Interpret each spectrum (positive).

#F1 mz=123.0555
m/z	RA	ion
78.0339	14	C5H4N+ (loss of CH3NO)
80.0496	86	C5H6N+ (loss of HNCO)
96.0443	20	C5H6NO+ (loss of HCN)
106.0294	3
123.0553	100	precursor
Call: C6H6N2O, seen as [M+H]+; assigned to Nicotinamide, NC(=O)c1cccnc1. Class: Pyridines and derivatives. (p = 0.91). RT 0.9 min.
Possible structures for C6H6N2O [M+H]+ (probability): Nicotinamide, NC(=O)c1cccnc1, p=91%; none of these, p=9%

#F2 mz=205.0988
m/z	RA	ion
85.0286	100	C4H5O2+
87.9597	12
91.0544	21	C7H7+
95.0887	12
98.0979	14
100.9913	12
101.0171	14
113.9678	12
117.0007	15
118.0647	72	C8H8N+ (loss of C3H5NO2)
130.0643	12	C9H8N+ (loss of C2H5NO2)
132.0818	15	C9H10N+ (loss of C2H3NO2)
141.9595	12
143.0685	18
144.0811	27	C10H10N+ (loss of CH3NO2)
146.0596	63	C9H8NO+ (loss of C2H5NO)
159.0897	15
188.0697	13	C11H10NO2+ (loss of NH3)
Call: C11H13N2O2+; most likely C11H12N2O2 as [M+H]+. No structure assigned. Class: Indoles and derivatives. (p = 0.90). RT 1.0 min.
Possible structures for C11H12N2O2 [M+H]+ (probability): Tryptophan, NC(Cc1c[nH]c2ccccc12)C(=O)O, p=35%; none of these, p=65%

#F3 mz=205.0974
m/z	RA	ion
79.0561	17
85.0281	32
91.0552	25	C7H7+
115.0513	14	C4H7N2O2+ (loss of C7H6)
117.0601	13
118.0650	100	C8H8N+ (loss of C3H5NO2)
119.0699	12
132.0799	22	C9H10N+ (loss of C2H3NO2)
142.0620	9
143.0704	25
144.0803	42	C10H10N+ (loss of CH3NO2)
146.0599	45	C9H8NO+ (loss of C2H5NO)
152.0878	12
159.0905	9	C10H11N2+ (loss of CH2O2)
170.0629	21
172.9488	11
188.0690	28	C11H10NO2+ (loss of NH3)
189.0770	14
Call: C11H12N2O2, [M+H]+: Tryptophan or an isomer (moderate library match). NC(Cc1c[nH]c2ccccc12)C(=O)O. Class: Indoles and derivatives. RT 1.6 min.

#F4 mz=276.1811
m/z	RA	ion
79.0553	20	C6H7+
85.0283	100	C4H5O2+
98.9841	9
102.0575	9
107.9507	30
111.0447	10	C6H7O2+
123.0497	13
125.9627	15
136.9303	13
143.0267	16
144.1017	19	C7H14NO2+
151.9756	14
154.9414	12
159.9460	9
172.9509	17
185.1045	9
228.9748	13
276.1770	10
Call: Level 3: CAR 6:0;O | C13H25NO5 | [M+H]+. RT 1.7 min.

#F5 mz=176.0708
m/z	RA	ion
84.9601	25
91.0547	49	C7H7+ (loss of C3H3NO2)
93.0724	7
103.0499	7
105.0423	9
112.0761	10
115.0533	8	C9H7+ (loss of CH3NO2)
118.0670	8	C8H8N+ (loss of C2H2O2)
119.0487	23	C8H7O+ (loss of C2H3NO)
120.0751	8
125.9760	7
130.0650	100	C9H8N+ (loss of CH2O2)
132.0757	7
135.9446	8
156.9693	10
158.0605	54	C10H8NO+ (loss of H2O)
167.0221	7
176.0712	45	precursor
Call: C10H10NO2+; most likely C10H9NO2 as [M+H]+. No structure assigned. (p = 0.97). RT 2.3 min.

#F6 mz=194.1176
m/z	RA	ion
79.0537	20	C6H7+
80.0539	16
81.0319	9
81.0483	10
84.0814	9	C5H10N+
103.0546	9	C8H7+ (loss of C3H9NO2)
107.0490	95	C7H7O+ (loss of C4H9NO)
107.0863	9	C8H11+ (loss of C3H5NO2)
108.0511	15
109.0740	13
109.9559	10
122.0688	9
135.0440	100	C8H7O2+ (loss of C3H9N)
136.0895	7
170.9205	7
185.0306	7
187.1234	9
194.1174	49	precursor
Call: The ion is C11H16NO2+. (p = 1.00). RT 2.3 min.

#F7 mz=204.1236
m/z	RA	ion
79.0566	20
85.0291	100	C4H5O2+
90.9502	10
93.0680	12
105.0434	22
121.0321	16
125.0589	15	C7H9O2+ (loss of C2H9NO2)
131.0512	12
132.0809	31	C9H10N+ (loss of H8O4)
139.1280	9
144.1057	11
145.0499	12	C6H9O4+ (loss of C3H9N)
146.0566	28
146.0771	11
158.0674	11
186.0943	12
188.9201	11
204.1268	28
Call: The ion is C9H18NO4+. (p = 0.94). RT 2.3 min.

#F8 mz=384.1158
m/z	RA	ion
119.0347	7
121.0503	7
135.0662	7
136.0621	58
137.0456	5
137.0635	4
148.0623	26
162.0779	93
163.0785	4
188.0567	52
189.0575	5
192.0518	42
193.0538	4
206.0683	9
234.0620	22
252.0742	100	C9H10N5O4+ from *n1cnc2c(NC(CC(=O)O)C(=O)O)ncnc21
253.0741	4
384.1171	19	precursor
Call: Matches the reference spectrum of S-N6-succinyladenosine. Formula C14H17N5O8, ion [M+H]+, structure O=C(O)C(CC(=O)O)Nc1ncnc2c1ncn2C1OC(CO)C(O)C1O. Class: Nucleosides, nucleotides, and analogues / Purine nucleosides. RT 2.3 min.

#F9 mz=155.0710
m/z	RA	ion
79.0538	11	C6H7+ (loss of C2H4O3)
81.0332	100	C5H5O+ (loss of C3H6O2)
82.0377	24
85.0659	3
90.9462	11
95.0492	13	C6H7O+ (loss of C2H4O2)
110.0588	5
140.1438	5
155.0675	5
Call: C8H11O3+; most likely C8H10O3 as [M+H]+. No structure assigned. (p = 0.91). RT 2.4 min.
Possible structures for C8H10O3 [M+H]+ (probability): methyl 3-(furan-2-yl)propanoate, COC(=O)CCc1ccco1, p=41%; methyl 3-(furan-3-yl)propanoate, COC(=O)CCc1ccoc1, p=3%; none of these, p=56%

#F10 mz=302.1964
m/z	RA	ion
79.0558	12	C6H7+
81.0709	80	C6H9+
84.0443	14	C4H6NO+
85.0283	100	C4H5O2+
91.0524	12
95.0470	13
99.0774	11
105.0690	13	C8H9+
107.0474	10
109.0607	11
133.0637	10	C9H9O+
135.0807	12	C9H11O+
137.0619	13
144.1033	16	C7H14NO2+
145.0513	11	C6H9O4+
199.1116	9	C14H15O+
237.1081	10
302.1969	19	precursor
Call: Lipid: CAR 8:1;O (C15H27NO5, [M+H]+). RT 2.5 min.

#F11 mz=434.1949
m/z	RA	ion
76.0215	100	C2H6NS+
84.0449	85	C4H6NO+
87.0273	18	C4H7S+
88.0225	19	C3H6NS+
89.0065	24	C3H5OS+
93.0699	14	C7H9+
116.0157	31	C4H6NOS+
127.1142	29
130.0486	29	C5H8NO3+
142.0327	19	C6H8NOS+
144.0133	15	CH6NO7+
159.0841	86	C8H15OS+
162.0232	23	C5H8NO3S+
179.0480	18
184.0745	21
287.1412	20
359.1620	20	C16H27N2O5S+ (loss of C2H5NO2)
434.1902	19
Call: C18H32N3O7S+; most likely C18H31N3O7S as [M+H]+. No structure assigned. Class: Carboxylic acids and derivatives. (p = 0.97). RT 2.6 min.
Possible structures for C18H31N3O7S [M+H]+ (probability): CCCCCC(=O)CCSCC(NC(=O)CCC(N)C(=O)O)C(=O)NCC(=O)O (in silico), p=15%; CCCCCC(CC=O)SCC(NC(=O)CCC(N)C(=O)O)C(=O)NCC(=O)O, p=11%; none of these, p=74%

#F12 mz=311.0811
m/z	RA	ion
80.0490	7	C5H6N+
92.0497	98	C6H6N+ from *c1ccc(N)cc1
93.0549	5
108.0446	87	C6H6NO+
109.0473	7
110.0594	13
125.0589	6	C7H9O2+
127.0503	7	C5H7N2O2+
141.0524	12
154.0613	19	C6H8N3O2+ from *Nc1cc(OC)nc(OC)n1
155.0690	7
156.0123	34	C6H6NO2S+ from *S(=O)(=O)c1ccc(N)cc1
156.0772	100	C6H10N3O2+ from *Nc1cc(OC)nc(OC)n1
173.0585	17
218.0244	11	C6H8N3O4S+ from *S(=O)(=O)Nc1cc(OC)nc(OC)n1
230.0792	6
245.1045	16	C12H13N4O2+ (loss of H2O2S)
311.0810	54	precursor
Call: Level 2: Sulfadimethoxine | C12H14N4O4S | [M+H]+ | c1(S(=O)(=O)Nc2cc(OC)nc(OC)n2)ccc(N)cc1. Compound class: Benzenoids > Benzene and substituted derivatives. RT 2.7 min.

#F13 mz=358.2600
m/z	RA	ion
79.0358	4
79.0542	9	C6H7+
81.0694	18	C6H9+
83.0489	6	C5H7O+
84.0813	6	C5H10N+
85.0286	100	C4H5O2+
95.0845	7	C7H11+
123.0551	4
145.1055	5
147.0683	4
157.0659	4
171.0839	4
185.1307	4
191.1450	4	C13H19O+
193.0958	4
204.1291	4
247.1117	4
358.2618	29	precursor
Call: Level 3: CAR 12:1;O | C19H35NO5 | [M+H]+. RT 2.8 min.

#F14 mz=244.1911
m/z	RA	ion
79.0538	39	C6H7+
81.0688	35	C6H9+
83.0501	12	C5H7O+
83.0847	16	C6H11+
91.0522	18
93.0694	21	C7H9+
95.0864	28	C7H11+
97.1030	10	C7H13+
105.0682	21
111.0836	13
121.1009	19	C9H13+
142.1230	11	C8H16NO+
156.1765	11	C10H22N+ (loss of C3H4O3)
163.1499	19	C12H19+ (loss of CH7NO3)
173.1386	10
180.1786	14
208.1679	12	C13H22NO+ (loss of 2 H2O)
226.1805	100	C13H24NO2+ (loss of H2O)
Call: C13H26NO3+; most likely C13H25NO3 as [M+H]+. No structure assigned. (p = 0.84). RT 2.9 min.
Possible structures for C13H25NO3 [M+H]+ (probability): 13-amino-13-oxotridecanoic acid, NC(=O)CCCCCCCCCCCC(=O)O (in silico), p=13%; none of these, p=87%

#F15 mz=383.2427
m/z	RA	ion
79.0514	6
81.0329	4	C5H5O+
81.0700	9	C6H9+
83.0490	8	C5H7O+
83.0854	4	C6H11+
85.0288	100	C4H5O2+
85.0660	6	C5H9O+
91.0562	8
95.0471	5
95.0863	14	C7H11+
97.0636	8	C6H9O+
101.0580	7
103.0389	4	C4H7O3+
105.0695	18	C8H9+
107.0485	7	C7H7O+
119.0833	6
121.0979	6
229.1122	7
Call: The ion is C21H35O6+. This ion alone may not settle the call. (p = 0.93). RT 2.9 min.

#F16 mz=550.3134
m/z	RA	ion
86.0963	54	C5H12N+
98.9838	6	H4O4P+
104.1068	43	C5H14NO+
123.0559	4
125.0003	54	C2H6O4P+
184.0737	100	C5H15NO4P+
185.0789	4
258.1146	3
550.3165	7	precursor
Call: The ion is C26H49NO9P+. Class: Glycerophospholipids. (p = 0.93). RT 3.0 min.

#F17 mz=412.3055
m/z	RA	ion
79.0550	11	C6H7+
81.0700	9	C6H9+
85.0286	100	C4H5O2+
91.0549	4	C7H7+
95.0497	3
95.0852	5	C7H11+
144.1031	9	C7H14NO2+
145.0495	4
412.3069	41	precursor
Call: [M+H]+ of CAR 16:2;O, C23H41NO5 (rule-based lipid annotation). RT 3.0 min.

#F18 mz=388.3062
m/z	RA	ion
79.0537	10	C6H7+
81.0730	6
85.0288	100	C4H5O2+
86.0341	3
91.0539	9	C7H7+
95.0478	5	C6H7O+
95.0857	4	C7H11+
105.0448	10
129.0711	7	C10H9+
131.0466	4
133.0612	4
144.1023	10	C7H14NO2+
192.0929	4
229.1152	6
230.1110	5
388.3066	33	precursor
Call: Level 3: CAR 14:0;O | C21H41NO5 | [M+H]+. RT 3.1 min.

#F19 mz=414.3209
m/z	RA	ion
79.0537	24	C6H7+
81.0694	24	C6H9+
83.0502	9	C5H7O+
83.0867	10	C6H11+
84.0807	9	C5H10N+
85.0292	100	C4H5O2+
91.0547	11	C7H7+
95.0845	23	C7H11+
105.0462	7
105.0707	10	C8H9+
107.0526	6
109.1031	8
139.0384	7	C7H7O3+
144.1023	18	C7H14NO2+
159.0743	6
193.1958	7	C14H25+
412.3073	16
414.3237	72	precursor
Call: Level 3: CAR 16:1;O | C23H43NO5 | [M+H]+. RT 3.2 min.

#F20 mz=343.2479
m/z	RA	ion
79.0542	42	C6H7+
81.0329	32	C5H5O+
81.0708	100	C6H9+
83.0487	38	C5H7O+
83.0851	39	C6H11+
85.0288	15	C4H5O2+
91.0541	68	C7H7+
93.0697	37	C7H9+
95.0488	37	C6H7O+
95.0854	59	C7H11+
97.1044	19
105.0696	53	C8H9+
109.1021	95	C8H13+
125.0964	39	C8H13O+
131.0847	21	C10H11+
149.0968	26	C10H13O+
157.1215	16	C9H17O2+
293.2101	67	C18H29O3+ (loss of CH6O2)
Call: C19H35O5+; most likely C19H34O5 as [M+H]+. No structure assigned. (p = 0.81). RT 3.3 min.

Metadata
Source: Mus musculus
Instrument: maXis
Preparation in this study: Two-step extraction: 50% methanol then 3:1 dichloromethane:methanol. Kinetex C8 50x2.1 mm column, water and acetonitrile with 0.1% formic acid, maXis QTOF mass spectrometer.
This injection: health: uninfected control; material: heart tissue
Data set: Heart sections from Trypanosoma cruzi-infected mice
